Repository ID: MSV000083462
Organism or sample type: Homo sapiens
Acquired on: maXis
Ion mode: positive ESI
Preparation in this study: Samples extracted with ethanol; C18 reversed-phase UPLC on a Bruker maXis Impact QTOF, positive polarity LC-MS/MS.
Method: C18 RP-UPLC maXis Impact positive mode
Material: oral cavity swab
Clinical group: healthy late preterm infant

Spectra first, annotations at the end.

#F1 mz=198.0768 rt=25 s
{"peakList": [[83.037, 101], [95.048, 69, "C6H7O+"], [110.059, 99, "C6H8NO+ (loss of C3H4O3)"], [111.030, 238], [125.045, 83], [126.055, 999, "C6H8NO2+ (loss of C3H4O2)"], [137.060, 101, "C8H9O2+ (loss of CH3NO2)"], [138.056, 82, "C7H8NO2+ (loss of C2H4O2)"], [152.069, 175], [198.076, 330, "C9H12NO4+ precursor"]]}
#F2 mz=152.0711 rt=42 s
{"peakList": [[65.038, 127, "C5H5+ (loss of C3H5NO2)"], [92.050, 201, "C6H6N+ (loss of C2H4O2)"], [93.033, 256, "C6H5O+ (piece *c1ccc(O)cc1)"], [109.052, 123], [110.060, 999, "C6H8NO+ (loss of C2H2O)"], [111.044, 202, "C6H7O2+ (loss of C2H3N)"], [111.064, 90], [121.040, 176], [134.058, 67], [152.072, 119, "C8H10NO2+ precursor"]]}
#F3 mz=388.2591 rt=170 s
{"peakList": [[89.061, 959, "C4H9O2+"], [90.065, 52], [107.071, 42, "C4H11O3+"], [133.088, 999], [134.091, 56], [177.115, 319], [221.141, 60], [283.179, 41], [327.206, 45], [371.233, 122]]}
#F4 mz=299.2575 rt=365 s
{"peakList": [[81.069, 639, "C6H9+"], [95.086, 999, "C7H11+"], [105.070, 299, "C8H9+"], [107.084, 330, "C8H11+"], [109.100, 600, "C8H13+"], [119.085, 379, "C9H11+"], [121.101, 286, "C9H13+"], [123.116, 296, "C9H15+"], [133.101, 472, "C10H13+"], [147.116, 330, "C11H15+"]]}
#F5 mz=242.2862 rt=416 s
{"peakList": [[71.086, 135, "C5H11+"], [85.101, 166, "C6H13+"], [217.071, 54], [242.285, 999, "C16H36N+ precursor"]]}
#F6 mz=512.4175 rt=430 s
{"peakList": [[85.102, 102, "C6H13+"], [89.060, 617, "C4H9O2+"], [133.087, 999, "C6H13O3+"], [134.090, 83], [169.195, 86, "C12H25+"], [177.113, 473, "C8H17O4+"], [275.116, 87], [327.204, 168, "C14H31O8+"], [495.387, 97, "C26H55O8+ (loss of NH3)"], [509.336, 199]]}
#F7 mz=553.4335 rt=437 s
{"peakList": [[71.086, 93, "C5H11+"], [85.101, 175, "C6H13+"], [89.060, 771, "C4H9O2+"], [113.133, 60, "C8H17+"], [133.087, 999, "C6H13O3+"], [134.089, 77], [177.113, 384, "C8H17O4+"], [221.140, 75, "C10H21O5+"], [371.228, 65, "C16H35O9+"], [550.633, 72]]}
#F8 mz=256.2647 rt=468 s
{"peakList": [[74.060, 30, "C3H8NO+"], [83.086, 21, "C6H11+"], [86.058, 12], [88.076, 117, "C4H10NO+"], [102.092, 82, "C5H12NO+"], [116.107, 43, "C6H14NO+"], [130.123, 31, "C7H16NO+"], [158.156, 22], [172.170, 15, "C10H22NO+ (loss of C6H12)"], [256.265, 999, "C16H34NO+ precursor"]]}

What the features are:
F1 (198.0768): Tentative composition C9H12NO4+.
F2 (152.0711): [M+H]+ of C8H9NO2: Acetaminophen, CC(=O)Nc1ccc(O)cc1.
Structure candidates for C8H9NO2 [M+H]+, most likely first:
Acetaminophen, CC(=O)Nc1ccc(O)cc1 (0.94)
something else (0.06)
F3 (388.2591): Ion formula C16H38NO9+; adduct and structure open.
F4 (299.2575): Ion formula C18H35O3+; adduct and structure open.
F5 (242.2862): Ion formula C16H36N+; adduct and structure open. Likely class: Organonitrogen compounds.
F6 (512.4175): Ion C26H58NO8+, likely [M+NH4]+ of C26H54O8; structure open.
Structure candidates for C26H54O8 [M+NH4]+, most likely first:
Dodecylheptaglycol, CCCCCCCCCCCCOCCOCCOCCOCCOCCOCCOCCO (0.28)
CCCCCCCCCCC(C)OCCOCCOCCOCCOCCOCCOCCO (in silico) (0.05)
something else (0.67)
F7 (553.4335): Ion C29H61O9+, likely [M+H]+ of C29H60O9; structure open.
Structure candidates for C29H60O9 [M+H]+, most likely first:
CCCCCCCCCCCCCOCCOCCOCCOCCOCCOCCOCCOCCO (0.36)
CC(C)CCCCCCCCCCOCCOCCOCCOCCOCCOCCOCCOCCO (0.05)
something else (0.59)
F8 (256.2647): [M+H]+ of C16H33NO. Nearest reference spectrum Palmitamide, CCCCCCCCCCCCCCCC(N)=O; the fit is partial, so an isomer is as likely. Chain isomers are possible.
